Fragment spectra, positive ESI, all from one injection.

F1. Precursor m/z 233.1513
major, over 20%: m/z 59.0611 [C2H7N2+], 109.0762 [C6H9N2+], 110.0715 [C5H8N3+], 112.0869 [C5H10N3+], 124.0870 [C6H10N3+], 136.0870 [C7H10N3+], 149.0824 [C7H9N4+], 150.1027 [C8H12N3+], 151.0976 [C7H11N4+], 175.0973 [C9H11N4+], 191.1294 [C10H15N4+], 192.1246 [C9H14N5+], 216.1254 [C11H14N5+], 233.1517 [C11H17N6+ precursor]
moderate, 5 to 20%: m/z 56.0503 [C3H6N+], 68.0500 [C4H6N+], 81.0451 [C4H5N2+], 83.0609 [C4H7N2+], 85.0765 [C4H9N2+], 95.0605 [C5H7N2+], 97.0765 [C5H9N2+], 98.0716 [C4H8N3+], 111.0792, 111.0918 [C6H11N2+], 122.0715 [C6H8N3+], 123.0915 [C7H11N2+], 125.0819 [C5H9N4+], 126.1027 [C6H12N3+], 134.0713 [C7H8N3+], 137.0818 [C6H9N4+], 148.0869 [C8H10N3+], 150.0776 [C6H8N5+], 153.1133 [C7H13N4+], 163.0974 [C8H11N4+], 165.1140 [C8H13N4+], 190.1093 [C9H12N5+]
Call: Composition C11H17N6+; not identified further. This ion alone may not settle the call. (p = 0.96). Eluted at 456 s.

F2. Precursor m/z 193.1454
major, over 20%: m/z 59.0613 [C2H7N2+], 97.0765 [C5H9N2+], 109.0765 [C6H9N2+], 110.0719 [C5H8N3+], 111.0920 [C6H11N2+], 124.0873 [C6H10N3+], 135.0921 [C8H11N2+], 150.1030 [C8H12N3+], 151.0981 [C7H11N4+], 152.1184 [C8H14N3+], 176.1181 [C10H14N3+], 193.1454 [C10H17N4+ precursor]
moderate, 5 to 20%: m/z 56.0503 [C3H6N+], 58.0660 [C3H8N+], 68.0504 [C4H6N+], 69.9931, 70.0296, 70.0661 [C4H8N+], 82.0656 [C5H8N+], 83.0611 [C4H7N2+], 85.0768 [C4H9N2+], 95.0612 [C5H7N2+], 108.0813 [C7H10N+], 110.0968 [C7H12N+], 111.0804, 112.0874 [C5H10N3+], 122.0717 [C6H8N3+], 123.0919 [C7H11N2+], 133.0765 [C8H9N2+], 134.0718 [C7H8N3+], 136.0873 [C7H10N3+], 138.1027 [C7H12N3+], 150.0858, 151.1088, 153.1274, 161.0825
Call: Ion formula probably C10H17N4+. (p = 0.81). Eluted at 463 s.

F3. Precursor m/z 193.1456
major, over 20%: m/z 97.0765 [C5H9N2+], 109.0764 [C6H9N2+], 110.0720 [C5H8N3+], 111.0920 [C6H11N2+], 124.0872 [C6H10N3+], 135.0922 [C8H11N2+], 150.1032 [C8H12N3+], 151.0983 [C7H11N4+], 152.1187 [C8H14N3+], 176.1187 [C10H14N3+], 193.1454 [C10H17N4+ precursor]
moderate, 5 to 20%: m/z 56.0503 [C3H6N+], 59.0613 [C2H7N2+], 68.0503 [C4H6N+], 69.9933, 70.0659 [C4H8N+], 81.0455 [C4H5N2+], 82.0655 [C5H8N+], 83.0611 [C4H7N2+], 85.0765 [C4H9N2+], 95.0610 [C5H7N2+], 111.0747, 112.0876 [C5H10N3+], 113.0906, 122.0715 [C6H8N3+], 123.0919 [C7H11N2+], 133.0765 [C8H9N2+], 134.0716 [C7H8N3+], 136.0874 [C7H10N3+], 137.1080 [C8H13N2+], 138.1034 [C7H12N3+], 151.1092, 152.1033, 164.1185 [C9H14N3+], 166.1336 [C9H16N3+], 176.1041
Call: Ion formula probably C10H17N4+. (p = 0.81). Eluted at 425 s.

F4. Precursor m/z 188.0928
major, over 20%: m/z 120.0553 [C6H6N3+], 147.0658 [C7H7N4+], 161.0817 [C8H9N4+], 188.0922 [C9H10N5+ precursor]
moderate, 5 to 20%: m/z 79.0213, 81.0449 [C4H5N2+], 106.0398 [C5H4N3+], 106.0523, 107.0601 [C6H7N2+], 112.0355, 122.0706 [C6H8N3+], 134.0708 [C7H8N3+], 146.0708 [C8H8N3+], 147.0783, 148.0741, 165.0079, 165.0763
minor, up to 5%: m/z 54.0343 [C3H4N+], 66.0344 [C4H4N+], 69.0451 [C3H5N2+], 82.0527, 83.0606 [C4H7N2+], 85.0762, 93.0448 [C5H5N2+], 95.0602 [C5H7N2+], 107.0480, 110.0710 [C5H8N3+], 111.0914, 112.0869, 121.0632, 121.9652, 123.0786, 146.9970, 157.0052, 171.0659 [C9H7N4+], 179.0919
Call: Composition C9H10N5+; not identified further. (p = 0.98). Eluted at 467 s.

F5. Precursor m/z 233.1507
major, over 20%: m/z 59.0611 [C2H7N2+], 109.0761 [C6H9N2+], 110.0714 [C5H8N3+], 112.0870 [C5H10N3+], 124.0870 [C6H10N3+], 149.0824 [C7H9N4+], 150.1023 [C8H12N3+], 151.0978 [C7H11N4+], 175.0981 [C9H11N4+], 190.1087 [C9H12N5+], 216.1255 [C11H14N5+], 233.1516 [C11H17N6+ precursor]
moderate, 5 to 20%: m/z 68.0502 [C4H6N+], 81.0452 [C4H5N2+], 83.0609 [C4H7N2+], 85.0765 [C4H9N2+], 95.0605 [C5H7N2+], 97.0762 [C5H9N2+], 98.0716 [C4H8N3+], 111.0795, 111.0920 [C6H11N2+], 122.0713 [C6H8N3+], 123.0666 [C5H7N4+], 125.0820 [C5H9N4+], 134.0713 [C7H8N3+], 136.0869 [C7H10N3+], 137.0823 [C6H9N4+], 138.1028 [C7H12N3+], 148.0870 [C8H10N3+], 152.1058, 153.1136 [C7H13N4+], 163.0977 [C8H11N4+], 165.1136 [C8H13N4+], 191.1291 [C10H15N4+], 192.1243 [C9H14N5+], 206.1408 [C10H16N5+]
Call: Composition C11H17N6+; not identified further. This ion alone may not settle the call. (p = 0.92). Eluted at 430 s.

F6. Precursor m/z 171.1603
major, over 20%: m/z 111.0918 [C6H11N2+], 113.1075 [C6H13N2+], 154.1340 [C8H16N3+]
moderate, 5 to 20%: m/z 59.0612 [C2H7N2+], 70.0658 [C4H8N+], 72.0452, 72.0815 [C4H10N+], 78.0141, 85.0766 [C4H9N2+], 89.0715, 110.0713, 128.1186 [C6H14N3+], 171.1611 [C8H19N4+ precursor]
minor, up to 5%: m/z 58.0659, 60.0564, 83.0860, 86.0717, 87.0921 [C4H11N2+], 97.0760, 100.0869, 112.0762, 112.0869 [C5H10N3+], 113.0716, 114.1028, 116.9722, 126.1027, 127.0978, 128.0820, 139.9882, 141.9836, 153.1139, 154.0975
Call: C8H19N4+; most likely C8H18N4 as [M+H]+. No structure assigned. (p = 0.84). Eluted at 399 s.

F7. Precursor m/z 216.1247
major, over 20%: m/z 134.0715 [C7H8N3+], 175.0981 [C9H11N4+], 176.1061, 216.1253 [C11H14N5+ precursor]
moderate, 5 to 20%: m/z 81.0453 [C4H5N2+], 83.0610 [C4H7N2+], 93.0453 [C5H5N2+], 95.0610 [C5H7N2+], 97.0767 [C5H9N2+], 107.0609 [C6H7N2+], 109.0764 [C6H9N2+], 120.0562 [C6H6N3+], 121.0758 [C7H9N2+], 122.0717 [C6H8N3+], 133.0758 [C8H9N2+], 135.0796, 136.0873 [C7H10N3+], 142.9970, 146.0717 [C8H8N3+], 148.0868 [C8H10N3+], 158.0718 [C9H8N3+], 161.0828 [C8H9N4+], 189.1144 [C10H13N4+], 199.0990 [C11H11N4+]
minor, up to 5%: m/z 56.0504 [C3H6N+], 108.0560 [C5H6N3+], 110.0719 [C5H8N3+], 123.0795, 136.0752, 149.0823 [C7H9N4+], 160.0886 [C9H10N3+], 162.0908, 163.0981 [C8H11N4+], 173.0832 [C9H9N4+], 174.1027 [C10H12N3+], 206.9404
Call: Composition C11H14N5+; not identified further. (p = 1.00). Eluted at 491 s.

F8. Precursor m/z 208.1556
major, over 20%: m/z 56.0502 [C3H6N+], 59.0612 [C2H7N2+], 70.0657 [C4H8N+], 83.0607 [C4H7N2+], 85.0764 [C4H9N2+], 97.0763 [C5H9N2+], 98.0715 [C4H8N3+], 109.0758 [C6H9N2+], 110.0714 [C5H8N3+], 111.0917 [C6H11N2+], 112.0869 [C5H10N3+], 122.0713 [C6H8N3+], 123.0916 [C7H11N2+], 124.0867 [C6H10N3+], 136.0868 [C7H10N3+], 149.0819 [C7H9N4+], 150.1025 [C8H12N3+], 165.1133 [C8H13N4+], 166.1087 [C7H12N5+], 167.1290 [C8H15N4+], 191.1287 [C10H15N4+], 208.1554 [C10H18N5+ precursor]
moderate, 5 to 20%: m/z 81.0452 [C4H5N2+], 99.0917 [C5H11N2+], 111.0795, 125.0705, 125.0822 [C5H9N4+], 125.1074 [C7H13N2+], 126.1024 [C6H12N3+], 134.0709 [C7H8N3+], 137.0820 [C6H9N4+], 138.1025 [C7H12N3+], 148.0867 [C8H10N3+], 151.0973 [C7H11N4+], 153.1131 [C7H13N4+], 164.1177 [C9H14N3+]
Call: Composition C10H18N5+; not identified further. (p = 0.93). Eluted at 423 s.

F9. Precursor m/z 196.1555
major, over 20%: m/z 59.0611 [C2H7N2+], 70.0657 [C4H8N+], 72.0813 [C4H10N+], 85.0764 [C4H9N2+], 97.0762 [C5H9N2+], 110.0712 [C5H8N3+], 111.0917 [C6H11N2+], 112.0868 [C5H10N3+], 113.1074 [C6H13N2+], 114.1025 [C5H12N3+], 138.1024 [C7H12N3+], 153.1131 [C7H13N4+], 155.1288 [C7H15N4+], 164.0420, 179.1286 [C9H15N4+], 196.1557 [C9H18N5+ precursor]
moderate, 5 to 20%: m/z 72.9378, 83.0608 [C4H7N2+], 87.0921 [C4H11N2+], 95.0605 [C5H7N2+], 96.0808 [C6H10N+], 98.0714 [C4H8N3+], 98.0964 [C6H12N+], 99.0918 [C5H11N2+], 109.0759 [C6H9N2+], 113.9638, 124.0868 [C6H10N3+], 128.1179 [C6H14N3+], 136.0868 [C7H10N3+], 137.1072 [C8H13N2+], 139.0977 [C6H11N4+], 151.0977 [C7H11N4+], 152.1180 [C8H14N3+], 154.1336 [C8H16N3+]
minor, up to 5%: m/z 84.0561 [C3H6N3+], 125.0823 [C5H9N4+]
Call: Composition C9H18N5+; not identified further. (p = 0.98). Eluted at 408 s.

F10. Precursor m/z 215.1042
major, over 20%: m/z 120.0556 [C6H6N3+], 147.0669 [C7H7N4+], 173.0822 [C9H9N4+], 174.0774 [C8H8N5+], 188.0931 [C9H10N5+], 215.1041 [C10H11N6+ precursor]
moderate, 5 to 20%: m/z 81.0453 [C4H5N2+], 85.0767, 93.0451 [C5H5N2+], 95.0604 [C5H7N2+], 97.0760, 105.0452 [C6H5N2+], 107.0604 [C6H7N2+], 108.0556 [C5H6N3+], 109.0768 [C6H9N2+], 110.0715 [C5H8N3+], 111.0798, 111.0917, 122.0712 [C6H8N3+], 132.0554 [C7H6N3+], 133.0506 [C6H5N4+], 133.0762 [C8H9N2+], 134.0707 [C7H8N3+], 135.0673 [C6H7N4+], 136.0742, 137.0827 [C6H9N4+], 142.0029, 146.0712 [C8H8N3+], 147.0771, 149.0821 [C7H9N4+], 159.0302, 161.0824 [C8H9N4+], 174.0902, 174.1029, 175.0849, 198.0775 [C10H8N5+]
Call: Composition C10H11N6+; not identified further. (p = 0.99). Eluted at 460 s.

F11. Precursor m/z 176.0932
major, over 20%: m/z 82.0528, 94.0526, 134.0709 [C7H8N3+], 135.0787, 136.0740, 176.0923 [C8H10N5+ precursor]
moderate, 5 to 20%: m/z 68.0499 [C4H6N+], 93.0447 [C5H5N2+], 95.0604 [C5H7N2+], 108.0680, 120.0554 [C6H6N3+], 135.0665 [C6H7N4+], 149.0817 [C7H9N4+], 161.0820
minor, up to 5%: m/z 66.0343, 67.0296, 67.0422, 81.0450, 83.0605, 94.0400 [C4H4N3+], 96.0683, 107.0602, 108.0558 [C5H6N3+], 109.0395, 110.0711, 111.0792, 153.0892
Call: Composition C8H10N5+; not identified further. (p = 0.99). Eluted at 467 s.

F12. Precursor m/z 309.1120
major, over 20%: m/z 278.0933, 281.1166 [C18H17O3+], 309.1113 [C19H17O4+ precursor]
moderate, 5 to 20%: m/z 101.0032, 235.0749 [C16H11O2+], 237.0911 [C16H13O2+], 251.0695 [C16H11O3+], 263.0693 [C17H11O3+], 266.0926, 279.0641 [C17H11O4+], 294.0885
minor, up to 5%: m/z 79.0070, 92.0046, 100.9542, 170.9549, 192.9107, 223.0753 [C15H11O2+], 238.0964, 265.0873 [C17H13O3+], 266.9114, 278.0629, 294.2795
Call: Composition C19H17O4+; not identified further. (p = 0.99). Eluted at 219 s.

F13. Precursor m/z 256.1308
major, over 20%: m/z 81.0454 [C4H5N2+], 133.9595, 149.0826 [C7H9N4+], 173.0824 [C9H9N4+], 195.9599, 214.1087 [C11H12N5+], 215.1037 [C10H11N6+], 216.1124, 256.1313 [C12H14N7+ precursor]
moderate, 5 to 20%: m/z 59.0609 [C2H7N2+], 68.0504 [C4H6N+], 69.0450 [C3H5N2+], 107.0605 [C6H7N2+], 110.0715 [C5H8N3+], 111.0790, 111.0919 [C6H11N2+], 115.0973, 120.0558 [C6H6N3+], 122.0713 [C6H8N3+], 123.0658 [C5H7N4+], 134.0711 [C7H8N3+], 135.0667 [C6H7N4+], 136.0865 [C7H10N3+], 137.0826 [C6H9N4+], 146.0720 [C8H8N3+], 147.0670 [C7H7N4+], 151.9702, 161.0819 [C8H9N4+], 174.0775 [C8H8N5+], 175.0851, 175.0986 [C9H11N4+], 176.0938 [C8H10N5+], 181.8665, 188.0934 [C9H10N5+], 229.1199 [C11H13N6+], 239.1050 [C12H11N6+]
Call: Composition C12H14N7+; not identified further. This ion alone may not settle the call. (p = 0.97). Eluted at 486 s.

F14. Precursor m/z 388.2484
major, over 20%: m/z 81.0702 [C6H9+], 119.0856 [C9H11+], 175.1479 [C13H19+], 370.2368 [C23H32NO3+]
moderate, 5 to 20%: m/z 79.0545 [C6H7+], 91.0546 [C7H7+], 93.0700 [C7H9+], 98.0602 [C5H8NO+], 105.0699 [C8H9+], 107.0852 [C8H11+], 133.1021 [C10H13+], 140.0336 [C6H6NO3+], 147.1158 [C11H15+], 151.8332, 167.1716, 170.0817 [C8H12NO3+], 202.0699, 214.1058 [C10H16NO4+], 369.9261, 388.2476 [C23H34NO4+ precursor]
Call: C23H34NO4+; most likely C23H33NO4 as [M+H]+. No structure assigned. (p = 0.96). Eluted at 326 s.
Possible structures for C23H33NO4 [M+H]+ (probability): Cissetin, CC=CC1C=CC2CC(C)CCC2C1(C)C(O)=C1C(=O)C(C(C)O)N(C)C1=O: 0.23; 6'-epi-paecilosetin A, CC=CC1C=CC2CC(C)CCC2C1(C)C(O)=C1C(=O)NC(C)(C(C)O)C1=O: 0.07; CJ-21, CC=CC1C(C)=CC2CC(C)CCC2C1(C)C(O)=C1C(=O)C(CO)N(C)C1=O: 0.06; CC=CC1C(C)=CC2CCC(C)CC2C1(C)C(O)=C1C(=O)C(CO)N(C)C1=O: 0.06; something else: 0.58

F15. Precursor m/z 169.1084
major, over 20%: m/z 59.0610 [C2H7N2+], 85.0764 [C4H9N2+], 111.0916 [C6H11N2+], 169.1081 [C7H13N4O+ precursor]
moderate, 5 to 20%: m/z 70.0657 [C4H8N+], 72.0813 [C4H10N+], 83.0607 [C4H7N2+], 84.0560 [C3H6N3+], 84.0811 [C5H10N+], 86.0603 [C4H8NO+], 97.0762 [C5H9N2+], 98.0713 [C4H8N3+], 109.0759 [C6H9N2+], 110.0712 [C5H8N3+], 112.0869 [C5H10N3+], 124.0871 [C6H10N3+], 125.1071, 126.1025 [C6H12N3+], 127.0976 [C5H11N4+], 128.1178, 142.1339, 152.0816 [C7H10N3O+], 152.1178
minor, up to 5%: m/z 56.0502 [C3H6N+], 58.0657, 68.0500, 69.0453, 86.0968 [C5H12N+], 87.0919, 94.0652, 111.0554, 114.1023 [C5H12N3+], 125.0821 [C5H9N4+], 127.1104, 128.0816 [C5H10N3O+], 151.0977
Call: Composition C7H13N4O+; not identified further. (p = 0.98). Eluted at 409 s.

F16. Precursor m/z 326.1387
major, over 20%: m/z 263.1077 [C18H15O2+], 281.1167 [C18H17O3+], 283.1197, 294.1111 [C18H16NO3+], 309.1354, 326.1381 [C19H20NO4+ precursor]
moderate, 5 to 20%: m/z 220.0879, 223.0747 [C15H11O2+], 232.0876, 234.0911 [C16H12NO+], 235.0745 [C16H11O2+], 237.0906 [C16H13O2+], 240.1019 [C15H14NO2+], 247.0750 [C17H11O2+], 248.0824, 251.1076 [C17H15O2+], 255.1018 [C16H15O3+], 262.0876 [C17H12NO2+], 267.1019 [C17H15O3+], 268.0989 [C16H14NO3+], 277.1092, 278.1169 [C18H16NO2+], 282.1118 [C17H16NO3+], 284.1273 [C17H18NO3+], 298.1429 [C18H20NO3+], 308.1273 [C19H18NO3+]
minor, up to 5%: m/z 207.0795 [C15H11O+], 225.0927 [C15H13O2+], 236.0828, 250.0849 [C16H12NO2+], 253.0861 [C16H13O3+], 266.0924, 276.1005 [C18H14NO2+], 279.0998 [C18H15O3+], 293.1187, 297.1356
Call: C19H20NO4+; most likely C19H19NO4 as [M+H]+. No structure assigned. (p = 0.85). Eluted at 209 s.

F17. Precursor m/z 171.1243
major, over 20%: m/z 111.0915 [C6H11N2+], 113.1073 [C6H13N2+], 154.1337
moderate, 5 to 20%: m/z 59.0610 [C2H7N2+], 70.0657 [C4H8N+], 72.0450 [C3H6NO+], 72.0813 [C4H10N+], 78.0138, 85.0762 [C4H9N2+], 89.0712 [C3H9N2O+], 116.9718, 139.9876, 171.1239 [C7H15N4O+ precursor]
minor, up to 5%: m/z 55.0550, 58.0659, 60.0562, 62.9906, 71.0609, 83.0606, 83.0858, 86.0715, 87.0920, 94.0325, 100.0869, 110.0713, 118.0059, 119.0036, 125.0964, 128.0818, 128.1182, 132.1763, 141.9833, 148.9764, 154.0974
Call: C7H15N4O+; most likely C7H14N4O as [M+H]+. No structure assigned. (p = 0.92). Eluted at 378 s.

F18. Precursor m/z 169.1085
major, over 20%: m/z 59.0611 [C2H7N2+], 85.0764 [C4H9N2+], 111.0916 [C6H11N2+]
moderate, 5 to 20%: m/z 70.0657 [C4H8N+], 72.0813 [C4H10N+], 83.0608 [C4H7N2+], 84.0812 [C5H10N+], 97.0763 [C5H9N2+], 98.0713 [C4H8N3+], 109.0759 [C6H9N2+], 110.0713 [C5H8N3+], 114.1025 [C5H12N3+], 126.1026 [C6H12N3+], 128.1182, 152.1180, 169.1083 [C7H13N4O+ precursor]
minor, up to 5%: m/z 56.0500, 68.0499 [C4H6N+], 69.0453, 78.0139, 79.0216, 84.0561, 86.0603, 86.0967, 92.0119, 100.0872 [C4H10N3+], 111.0550, 112.0869 [C5H10N3+], 124.0869, 124.9905, 125.0823, 125.9886, 127.1100, 128.1073, 142.1342, 152.0814
Call: Composition C7H13N4O+; not identified further. (p = 0.98). Eluted at 376 s.

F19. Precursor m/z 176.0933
major, over 20%: m/z 82.0531, 94.0529, 95.0608 [C5H7N2+], 134.0714 [C7H8N3+], 135.0668 [C6H7N4+], 135.0791, 136.0745, 176.0928 [C8H10N5+ precursor]
moderate, 5 to 20%: m/z 68.0502 [C4H6N+], 93.0451 [C5H5N2+], 108.0560 [C5H6N3+], 108.0683, 120.0557 [C6H6N3+], 149.0823 [C7H9N4+], 161.0822
minor, up to 5%: m/z 66.0345, 67.0297, 67.0424, 81.0451, 83.0609, 94.0403 [C4H4N3+], 96.0447, 96.0686, 97.0763, 107.0605, 109.0398, 110.0715, 122.0713, 148.0869, 153.0894, 159.0664
Call: Composition C8H10N5+; not identified further. (p = 0.99). Eluted at 421 s.

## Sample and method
MS platform: LTQ Orbitrap
Preparation in this study: Pure compounds analysed on an LTQ Orbitrap in positive ionisation mode.
Sample: method: LTQ Orbitrap, positive mode; material: pure plant-derived natural compound; run type: standard
Project: MSMS-Chooser-[PF021361-STds]
Accession: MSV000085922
